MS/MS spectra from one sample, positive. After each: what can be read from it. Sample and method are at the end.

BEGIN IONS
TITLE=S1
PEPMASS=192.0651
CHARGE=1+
120.084 1
128.049 7 C9H6N+
132.044 4
146.059 100 C9H8NO+
147.062 6
174.054 44 C10H8NO2+
175.055 1
192.065 43 precursor
END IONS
Composition C10H10NO3+; not identified further. Retention 2.4 min.

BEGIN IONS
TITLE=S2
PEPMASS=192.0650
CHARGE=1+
118.064 1
120.079 1
128.049 9 C9H6N+
132.044 6 C8H6NO+
146.059 100 C9H8NO+
147.063 6
174.054 35 C10H8NO2+
175.059 3
192.065 41 precursor
END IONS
Composition C10H10NO3+; not identified further. Likely class: Indoles and derivatives. Retention 2.4 min.

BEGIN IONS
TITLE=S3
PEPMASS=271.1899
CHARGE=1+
93.069 4 C7H9+
95.086 7 C7H11+
99.078 4
105.076 5
107.087 5
109.104 4
111.081 4 C7H11O+
119.086 14 C9H11+
121.100 11 C9H13+
123.113 5
133.099 11
141.092 5
151.112 5
158.119 3
163.148 8 C12H19+
166.088 3
171.997 4
173.134 9
175.143 3
176.153 4
187.147 5 C14H19+
191.142 8 C13H19O+
192.143 6
195.139 4
217.158 20 C15H21O+
223.109 3
223.168 72 C14H23O2+
224.167 6
226.087 3
235.136 5
235.169 100 C15H23O2+
236.172 15
241.175 7
242.183 4
253.179 34 C15H25O3+
254.178 3
END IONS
C15H27O4+; most likely C15H26O4 as [M+H]+. No structure assigned. Retention 2.5 min.

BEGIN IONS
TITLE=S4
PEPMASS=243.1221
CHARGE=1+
79.055 4
91.053 5
99.102 4
117.068 3
119.086 30 C9H11+
120.087 4
122.060 5
133.101 22 C10H13+
137.091 14
148.084 3
152.072 3
161.068 4
161.094 21
162.043 3
165.093 16
166.091 4
179.076 5
179.106 79 C11H15O2+
189.088 7
191.104 3
193.043 4
193.138 4
195.025 4
196.082 3
198.118 4
207.101 41 C12H15O3+
210.033 3
212.058 3
224.070 4
225.112 100 C12H17O4+
226.118 11
226.152 4
227.042 4
227.128 10
240.059 4
243.119 22 precursor
END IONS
C12H19O5+; most likely C12H18O5 as [M+H]+. No structure assigned. Retention 2.6 min.
Ranked candidates for C12H18O5 [M+H]+: 0.10 O=C(O)CCC12CCCCC1(O)OC(=O)CC2 | 0.09 O=C(O)CCC1(CCC(=O)O)CCCCC1=O | 0.07 O=C(O)CCCCC1C(=O)CCC1CC(=O)O (in silico) | 0.05 CC1CCC(CC(=O)O)C(CCC(=O)O)C1=O | 0.04 3-[3-(2-carboxyethyl)-2-oxocyclohexyl]propanoic acid, O=C(O)CCC1CCCC(CCC(=O)O)C1=O | 0.65 something else

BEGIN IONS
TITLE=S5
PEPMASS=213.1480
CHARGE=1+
81.068 7
91.056 15
125.986 13
127.084 11
131.929 10
133.105 24
135.117 100 C10H15+
149.003 12
149.024 13
149.134 8
155.107 12 C9H15O2+
156.980 8
167.064 16
171.986 9
172.948 13
177.127 50 C12H17O+
189.083 12
191.155 13
193.190 5
194.135 16
195.137 51 C12H19O2+
196.130 14
211.123 6
213.147 30 precursor
END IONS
Composition C12H21O3+; not identified further. Retention 2.6 min.

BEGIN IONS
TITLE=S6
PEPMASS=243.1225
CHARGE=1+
117.073 5
118.067 2
119.084 25
120.090 4
128.057 2
132.031 2
133.100 11
135.080 3
137.053 2
137.097 13 C9H13O+
146.117 3
159.115 2
161.095 16 C11H13O+
163.107 3
165.090 51 C10H13O2+
166.098 4
170.032 3
178.066 3
179.105 56
180.108 3
189.088 2
196.999 2
197.078 2
197.117 7 C11H17O3+
204.148 2
207.100 28 C12H15O3+
208.107 5
213.051 3
221.120 2
222.011 3
224.075 2
225.056 2
225.111 100 C12H17O4+
226.116 8
229.080 2
243.120 17 precursor
END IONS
Composition C12H19O5+; not identified further. Another ion of the same compound would help confirm this. Retention 2.6 min.

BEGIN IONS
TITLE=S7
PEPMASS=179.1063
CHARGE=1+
91.061 9
105.069 10 C8H9+
115.054 11 C9H7+
116.984 9
119.086 62 C9H11+
120.087 5
131.082 14
133.101 20 C10H13+
135.113 10
157.986 9
158.010 10
161.100 12
162.101 18
176.042 7
179.107 100 precursor
END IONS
C11H15O2+; most likely C11H14O2 as [M+H]+. No structure assigned. Retention 2.6 min.

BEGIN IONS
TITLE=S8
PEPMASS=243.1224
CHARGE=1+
86.058 4
114.064 3
115.049 5
123.080 4 C8H11O+
127.072 5
133.098 22
135.049 3
137.095 23 C9H13O+
143.034 4
147.081 4
149.128 4
152.115 5
161.095 22 C11H13O+
163.109 7
165.089 49
166.091 8
169.016 4
178.029 5
179.104 65
180.110 12
181.120 5
183.098 4
189.092 6
190.096 4
197.117 9 C11H17O3+
207.102 16 C12H15O3+
209.096 4
209.116 3
218.985 3
224.116 4
225.112 100 C12H17O4+
226.123 7
227.035 5
227.127 10
232.174 5
243.121 14 precursor
END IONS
Composition C12H19O5+; not identified further. Another ion of the same compound would help confirm this. Retention 2.7 min.

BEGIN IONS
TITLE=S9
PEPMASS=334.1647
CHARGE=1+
107.045 8
123.123 5
126.090 9 C7H12NO+
133.065 31 C9H9O+
143.016 6
145.048 6
149.055 6
158.012 6
159.096 7
161.058 13
164.105 5
187.073 9
189.092 6
189.132 6
191.109 6
205.084 14
209.134 11
210.058 7
222.075 5 C11H12NO4+
223.106 6
239.102 5
240.126 7
249.979 5
263.107 10 C18H15O2+
269.186 16
281.116 100 C18H17O3+
282.119 22
287.204 15
289.187 6
298.184 11
299.128 17 C18H19O4+
317.154 10
324.146 6
325.084 6
332.220 8
334.163 17 precursor
END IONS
Composition C18H24NO5+; not identified further. Retention 3.2 min.

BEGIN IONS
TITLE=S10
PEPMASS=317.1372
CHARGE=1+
107.048 21 C7H7O+
108.052 3
115.054 4
133.065 52 C9H9O+
134.072 2
136.046 2
145.065 15 C10H9O+
159.082 4
161.058 6
162.063 4
170.970 2
175.079 2
179.070 12 C10H11O3+
180.073 3
187.076 12
188.077 5
202.080 2
202.109 4
205.085 20 C12H13O3+
206.089 5
210.066 2
221.090 3
224.086 2
239.106 10 C16H15O2+
263.107 7 C18H15O2+
281.116 100 C18H17O3+
281.735 2
282.085 2
282.119 21
283.121 2
284.693 2
299.125 2
299.923 2
304.814 2
309.679 2
315.194 3
END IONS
C18H21O5+; most likely C18H20O5 as [M+H]+. No structure assigned. Retention 3.2 min.

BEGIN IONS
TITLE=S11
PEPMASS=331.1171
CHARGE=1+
128.101 2
145.064 5 C10H9O+
173.062 3
178.076 9
181.063 6
182.071 6
183.084 3
193.084 3
197.093 9
203.085 4
207.080 8 C15H11O+
210.066 5
211.073 9
220.093 2
221.098 8
222.093 2
223.081 3
225.092 26
226.097 4
231.080 3
237.089 3
239.105 6
248.946 2
249.091 28 C17H13O2+
250.092 6
253.088 13
267.101 51 C17H15O3+
268.106 7
271.097 5 C16H15O4+
277.085 9 C18H13O3+
285.113 10
288.171 2
295.096 100 C18H15O4+
296.099 26
313.103 8
329.218 2
END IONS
Composition C18H19O6+; not identified further. Another ion of the same compound would help confirm this. Retention 3.3 min.

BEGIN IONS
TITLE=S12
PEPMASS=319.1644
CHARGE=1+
126.091 5 C7H12NO+
133.083 2
134.062 4
135.066 6
148.074 79 C9H10NO+
149.078 8
150.087 4
166.086 100 C9H12NO2+
167.091 9
176.073 8
178.084 4
183.119 2
194.081 70 C10H12NO3+
195.083 6
196.087 4
202.125 2
226.109 2
231.149 4
253.191 2
258.110 2
259.138 4
260.146 2
265.172 2
273.158 18 C16H21N2O2+
274.164 4
287.178 2
290.183 3
291.169 23 C16H23N2O3+
292.179 3
295.062 2
301.153 70 C17H21N2O3+
302.107 3
302.160 13
304.117 4
317.110 3
319.164 88 precursor
END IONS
C17H23N2O4+; most likely C17H22N2O4 as [M+H]+. No structure assigned. Retention 3.5 min.

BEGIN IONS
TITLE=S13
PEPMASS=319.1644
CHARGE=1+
86.064 6
86.092 5
107.086 5 C8H11+
120.080 6 C8H10N+
121.095 5
124.060 4 C3H10NO4+
126.099 5
128.070 5 C6H10NO2+
134.060 27 C8H8NO+
135.061 5
145.042 5
147.046 4
148.076 42 C9H10NO+
149.077 12
151.108 4 C5H15N2O3+
166.086 100 C9H12NO2+
167.093 11
176.068 10
191.080 5 C10H11N2O2+
192.951 5
193.089 5
194.080 62 C10H12NO3+
195.083 6
227.826 6
233.082 5 C13H13O4+
243.150 4 C15H19N2O+
258.105 6
273.158 25 C16H21N2O2+
283.149 7
291.171 23
292.126 5
299.194 7
301.155 67 C17H21N2O3+
302.156 6
304.121 5
319.163 79 precursor
END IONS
C17H23N2O4+; most likely C17H22N2O4 as [M+H]+. No structure assigned. Retention 3.6 min.

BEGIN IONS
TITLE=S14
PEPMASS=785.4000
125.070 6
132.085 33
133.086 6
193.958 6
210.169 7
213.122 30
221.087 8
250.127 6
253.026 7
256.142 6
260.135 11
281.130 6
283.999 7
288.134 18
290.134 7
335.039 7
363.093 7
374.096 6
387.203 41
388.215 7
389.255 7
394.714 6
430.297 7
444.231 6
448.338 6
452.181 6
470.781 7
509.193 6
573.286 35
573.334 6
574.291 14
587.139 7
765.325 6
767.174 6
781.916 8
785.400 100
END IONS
Unknown. Retention 3.6 min.

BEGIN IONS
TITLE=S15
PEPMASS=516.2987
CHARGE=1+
126.021 21 C2H8NO3S+
131.086 2
135.117 2
145.100 3
147.116 2
159.115 6
161.131 3
162.134 2
173.133 3
175.148 3
183.113 2
185.132 4
189.128 2
199.148 3
208.063 2
213.162 3
223.147 2
241.162 2
300.124 2
309.252 2
314.137 2
319.240 3 C24H31+
337.253 15 C24H33O+
338.259 4
355.263 8 C24H35O2+
450.272 3
462.268 40 C26H40NO4S+
463.268 12
464.270 3
480.204 2
480.277 100 C26H42NO5S+
481.280 28
482.281 6
498.291 17
499.287 5
516.294 3 precursor
END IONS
taurohyocholic acid, C26H45NO7S, [M+H]+, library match (level 2). SMILES CC(CCC(=O)NCCS(=O)(=O)O)C1CCC2C3C(O)C(O)C4CC(O)CCC4(C)C3CCC12C. Retention 3.9 min.

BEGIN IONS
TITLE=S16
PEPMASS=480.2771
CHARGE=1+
85.063 4
97.069 5
121.100 10
126.021 31 C2H8NO3S+
128.021 5
157.099 4
159.116 6 C12H15+
161.131 7
167.096 4
173.132 7 C13H17+
175.108 6
181.098 5
185.132 5 C14H17+
187.148 5 C14H19+
199.146 7
200.148 6
208.064 7 C7H14NO4S+
227.141 6 C16H19O+
236.155 6 C18H20+•
241.193 6 C18H25+
249.141 8
253.191 7
295.239 5
337.253 18 C24H33O+
338.252 6
354.177 7
355.270 12
356.283 5
385.240 6 C21H37O4S+
425.270 4 C24H41O4S+
437.194 5
461.011 4
462.265 40 C26H40NO4S+
463.275 11 C26H41NO4S+•
478.264 10
480.277 100 precursor
END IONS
Composition C26H42NO5S+; not identified further. Possibly formed in the source. Retention 4.0 min.

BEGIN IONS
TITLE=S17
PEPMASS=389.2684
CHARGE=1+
131.083 6
135.119 11
145.098 10
147.114 6
157.099 6
161.133 7
163.113 7
171.118 7
183.115 10
190.863 6
197.129 5
211.139 7
215.142 9 C15H19O+
223.145 6
224.136 8
225.162 5 C17H21+
227.137 8
229.158 6 C16H21O+
245.155 11
252.191 12
267.212 6
291.210 7 C22H27+
313.180 6
315.188 7
323.229 5
333.217 7
335.233 7
336.243 9
343.257 10
353.248 84 C24H33O2+
354.249 19
369.240 13
371.258 100 C24H35O3+
372.263 23
387.251 48
389.268 33 precursor
END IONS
Composition C24H37O4+; not identified further. Retention 4.2 min.
Ranked candidates: 0.04 3beta-Hydroxy-11-oxo-5beta-chol-8-en-24-oic Acid, CC(CCC(=O)O)C1CCC2C3=C(C(=O)CC21C)C1(C)CCC(O)CC1CC3 as [M+H]+ | 0.04 3,12-Diketocholanic acid, CC(CCC(=O)O)C1CCC2C3CCC4CC(=O)CCC4(C)C3CC(=O)C12C as [M+H]+ | 0.03 3beta,7alpha,12alpha-Trihydroxychol-5-en-24-oic Acid, CC(CCC(=O)O)C1CCC2C3C(O)C=C4CC(O)CCC4(C)C3CC(O)C12C as [M+H-H2O]+ | 0.89 something else

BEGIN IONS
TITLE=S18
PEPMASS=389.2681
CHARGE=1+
119.083 3
131.085 4
133.098 3
143.085 3
145.102 5
147.113 5
157.101 7 C12H13+
159.117 3
169.101 6 C13H13+
171.119 4
173.129 4
183.115 5
185.135 4
197.131 4
199.146 5
211.149 8
213.164 4
215.143 5 C15H19O+
225.164 7 C17H21+
241.158 4
297.187 3
307.235 4
311.194 3
317.224 4 C24H29+
335.233 12
341.247 5 C23H33O2+
343.264 7 C23H35O2+
353.247 74 C24H33O2+
354.250 15
355.250 4
369.241 3
370.238 3
371.258 100 C24H35O3+
372.262 29
387.249 13
389.269 48 precursor
END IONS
Composition C24H37O4+; not identified further. Retention 4.2 min.
Ranked candidates: 0.04 3beta-Hydroxy-11-oxo-5beta-chol-8-en-24-oic Acid, CC(CCC(=O)O)C1CCC2C3=C(C(=O)CC21C)C1(C)CCC(O)CC1CC3 as [M+H]+ | 0.04 3,12-Diketocholanic acid, CC(CCC(=O)O)C1CCC2C3CCC4CC(=O)CCC4(C)C3CC(=O)C12C as [M+H]+ | 0.03 3beta,7alpha,12alpha-Trihydroxychol-5-en-24-oic Acid, CC(CCC(=O)O)C1CCC2C3C(O)C=C4CC(O)CCC4(C)C3CC(O)C12C as [M+H-H2O]+ | 0.89 something else

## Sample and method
Species: Mus musculus
Instrument: maXis
Sample metadata: health: autism spectrum disorder model
Project: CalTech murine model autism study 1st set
